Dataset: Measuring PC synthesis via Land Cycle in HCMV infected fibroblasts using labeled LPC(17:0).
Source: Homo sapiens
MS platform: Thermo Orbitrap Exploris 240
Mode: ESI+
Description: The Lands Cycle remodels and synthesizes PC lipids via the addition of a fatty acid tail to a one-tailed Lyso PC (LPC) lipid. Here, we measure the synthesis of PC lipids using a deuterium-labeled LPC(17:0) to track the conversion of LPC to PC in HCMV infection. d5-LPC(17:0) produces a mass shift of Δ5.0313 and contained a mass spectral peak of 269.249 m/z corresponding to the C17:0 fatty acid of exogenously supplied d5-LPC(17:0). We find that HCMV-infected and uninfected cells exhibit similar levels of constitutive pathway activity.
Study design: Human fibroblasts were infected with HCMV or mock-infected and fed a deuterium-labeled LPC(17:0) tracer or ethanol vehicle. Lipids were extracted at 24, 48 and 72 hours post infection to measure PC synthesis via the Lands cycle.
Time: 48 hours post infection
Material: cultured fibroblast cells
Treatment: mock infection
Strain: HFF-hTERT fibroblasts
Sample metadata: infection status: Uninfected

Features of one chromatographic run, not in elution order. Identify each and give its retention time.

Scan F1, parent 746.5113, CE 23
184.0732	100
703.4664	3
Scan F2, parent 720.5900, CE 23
184.0732	100	C5H15NO4P+
720.5905	20	C40H83NO7P+ precursor
579.5342	14	C37H71O4+
Scan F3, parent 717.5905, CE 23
184.0732	100	C5H15NO4P+
576.5065	87
575.5035	6
717.5888	3	C40H82N2O6P+ precursor
Scan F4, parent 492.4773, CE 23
264.2685	100	C18H34N+
492.4772	36	C32H62NO2+ precursor
236.2372	25	C16H30N+
282.2788	13	C18H36NO+
474.4662	7	C32H60NO+
252.2684	6	C17H34N+
462.4672	5	C31H60NO+
254.2480	3
228.2326	2
224.2374	2
Scan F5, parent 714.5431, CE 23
325.2737	100	C20H37O3+
390.2767	26	C20H41NO4P+
339.2894	11	C21H39O3+
573.5241	4
376.2606	3
337.2755	2
Scan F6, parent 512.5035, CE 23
494.4926	100	C32H64NO2+
512.5031	16	C32H66NO3+ precursor
284.2946	14	C18H38NO+
302.3052	7	C18H40NO2+
266.2844	5	C18H36N+
228.2321	4	C14H30NO+
476.4827	4	C32H62NO+
495.4963	2
Scan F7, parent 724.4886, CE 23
184.0732	100
724.4874	24	C38H72NNaO8P+ precursor
164.0083	14	C2H8NNaO4P+
681.4464	14	C36H67NaO8P+
185.0769	14
666.4830	13	C36H70NNaO6P+
583.4696	10
561.4875	4
542.4901	4
Scan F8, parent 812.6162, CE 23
184.0732	100	C5H15NO4P+
812.6167	24	C46H87NO8P+ precursor
Scan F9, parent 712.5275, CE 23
349.2736	100	C22H37O3+
364.2612	32	C18H39NO4P+
257.2263	8	C19H29+
335.2580	5	C21H35O3+
191.1793	5	C14H23+
571.5090	3
Scan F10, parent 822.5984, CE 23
822.5997	100	C45H86NNaO8P+ precursor
763.5241	69	C42H77NaO8P+
639.5317	42
184.0733	29
146.9817	12	C2H5NaO4P+
617.5496	8	C40H73O4+
86.0964	7	C5H12N+
764.5295	4
640.5374	2
Scan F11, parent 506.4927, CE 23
250.2528	100	C17H32N+
506.4929	37	C33H64NO2+ precursor
264.2686	16	C18H34N+
268.2633	16	C17H34NO+
488.4833	10	C33H62NO+
238.2528	7	C16H32N+
236.2374	6	C16H30N+
476.4814	5	C32H62NO+
60.0444	2
Scan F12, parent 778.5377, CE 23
184.0732	100	C5H15NO4P+
637.5185	17	C42H69O4+
185.0769	11
Scan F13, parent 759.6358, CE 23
184.0731	100	C5H15NO4P+
618.5530	21
185.0770	3
716.5245	2
Scan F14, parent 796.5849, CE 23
184.0732	100	C5H15NO4P+
796.5829	24	C45H83NO8P+ precursor
737.4999	3
Scan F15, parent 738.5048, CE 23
184.0731	100
738.5025	18	C39H74NNaO8P+ precursor
185.0768	12
164.0082	10	C2H8NNaO4P+
695.4612	10	C37H69NaO8P+
597.4850	10	C37H66NaO4+
575.5031	3
Scan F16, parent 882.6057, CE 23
605.5507	100	C39H73O4+
596.5668	51
795.4902	51
184.0739	30	C5H15NO4P+
754.5349	19
178.9057	16
297.1684	15
442.1858	15
460.0031	14
464.1991	14
465.2514	14	C28H35NO5+•
279.0450	13
555.1501	13
426.9392	13
520.1389	13
343.8848	13
Scan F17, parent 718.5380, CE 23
579.5256	100
184.0733	57	C5H15NO4P+
578.5225	14
577.5182	8	C37H69O4+
185.0770	7
Scan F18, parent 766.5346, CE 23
766.5347	100	C41H78NNaO8P+ precursor
707.4619	73	C38H69NaO8P+
583.4694	46
184.0733	17
146.9818	16	C2H5NaO4P+
582.5497	9
561.4877	9	C36H65O4+
86.0970	8	C5H12N+
581.5427	5
708.4643	4
584.4725	2
625.5135	2
Scan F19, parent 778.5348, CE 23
778.5340	100	C42H78NNaO8P+ precursor
719.4619	78	C39H69NaO8P+
595.4694	67
637.5099	22
184.0732	21
146.9818	13	C2H5NaO4P+
86.0964	11	C5H12N+
593.5412	10
573.4875	6	C37H65O4+
720.4630	6
636.5046	3
596.4728	2
766.5305	2
185.0768	2
668.4998	2
592.5377	2
591.5334	2
Scan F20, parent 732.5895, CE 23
184.0731	100	C5H15NO4P+
732.5828	9	C41H83NO7P+ precursor
591.5328	3
Scan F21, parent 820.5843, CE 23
184.0732	100	C5H15NO4P+
820.5814	20	C47H83NO8P+ precursor
733.4754	8
635.5826	4
Scan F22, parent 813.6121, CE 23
813.6129	100	C45H86N2O8P+ precursor
184.0732	81	C5H15NO4P+
754.5404	54
630.5472	35
185.0769	21
207.9981	19
186.0776	11
146.9817	10
86.0963	7	C5H12N+
628.5374	6
608.5668	5
606.5527	4
629.5521	3
771.4914	3
673.5148	2
726.5104	2
209.0016	2

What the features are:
F1 (746.5113): Composition C41H74NNaO7P+; not identified further. Class: Glycerophospholipids. This ion alone may not settle the call. Observed at 7.43 min.
F2 (720.5900): Lipid PC O-32:0 (C40H82NO7P, [M+H]+); chains and positions are not fixed. Estimated probability 0.91. Observed at 7.87 min.
F3 (717.5905): C40H82N2O6P+; most likely C40H81N2O6P as [M+H]+. No structure assigned. Class: Sphingolipids. Estimated probability 1.00. Observed at 7.17 min.
F4 (492.4773): Composition C32H62NO2+; not identified further. Class: Sphingolipids. Estimated probability 1.00. Observed at 6.91 min.
F5 (714.5431): Composition C40H77NO7P+; not identified further. Class: Glycerophospholipids. Observed at 7.63 min.
F6 (512.5035): C32H65NO3, seen as [M+H]+: Cer 32:0;O2. Sum composition; the individual chains are not resolved. Class: ceramide. Observed at 7.11 min.
F7 (724.4886): Composition C38H72NNaO8P+; not identified further. Class: Glycerophospholipids. Observed at 6.87 min.
F8 (812.6162): C46H87NO8P+; most likely C46H86NO8P as [M+H]+. No structure assigned. Class: Glycerophospholipids. Observed at 7.87 min.
F9 (712.5275): Composition C40H75NO7P+; not identified further. Class: Glycerophospholipids. Estimated probability 0.97. Observed at 7.50 min.
F10 (822.5984): Best ion formula, uncertain: C45H86NNaO8P+. Observed at 7.86 min.
F11 (506.4927): Composition C33H64NO2+; not identified further. Class: Sphingolipids. Estimated probability 1.00. Observed at 7.21 min.
F12 (778.5377): Composition C44H77NO8P+; not identified further. Class: Glycerophospholipids. Estimated probability 0.99. Observed at 7.36 min.
F13 (759.6358): C43H88N2O6P+; most likely C43H87N2O6P as [M+H]+. No structure assigned. Class: Sphingolipids. Estimated probability 0.97. Observed at 7.77 min.
F14 (796.5849): C45H83NO8P+; most likely C45H82NO8P as [M+H]+. No structure assigned. Class: Glycerophospholipids. Estimated probability 0.99. Observed at 7.40 min.
F15 (738.5048): Composition C39H74NNaO8P+; not identified further. Class: Glycerophospholipids. This ion alone may not settle the call. Estimated probability 0.98. Observed at 7.09 min.
F16 (882.6057): Composition C45H89NO13P+; not identified further. Class: Glycerophospholipids. This ion alone may not settle the call. Observed at 7.07 min.
F17 (718.5380): Composition C39H77NO8P+; not identified further. Class: Glycerophospholipids. Observed at 7.46 min.
F18 (766.5346): Composition C41H78NNaO8P+; not identified further. Class: Glycerophospholipids. Observed at 6.86 min.
F19 (778.5348): Composition C42H78NNaO8P+; not identified further. Class: Glycerophospholipids. This ion alone may not settle the call. Observed at 6.96 min.
F20 (732.5895): Lipid PC O-33:1 (C41H82NO7P, [M+H]+); chains and positions are not fixed. Observed at 7.56 min.
F21 (820.5843): Composition C47H83NO8P+; not identified further. Class: Glycerophospholipids. Estimated probability 0.93. Observed at 7.25 min.
F22 (813.6121): Composition C45H86N2O8P+; not identified further. This ion alone may not settle the call. Observed at 7.63 min.
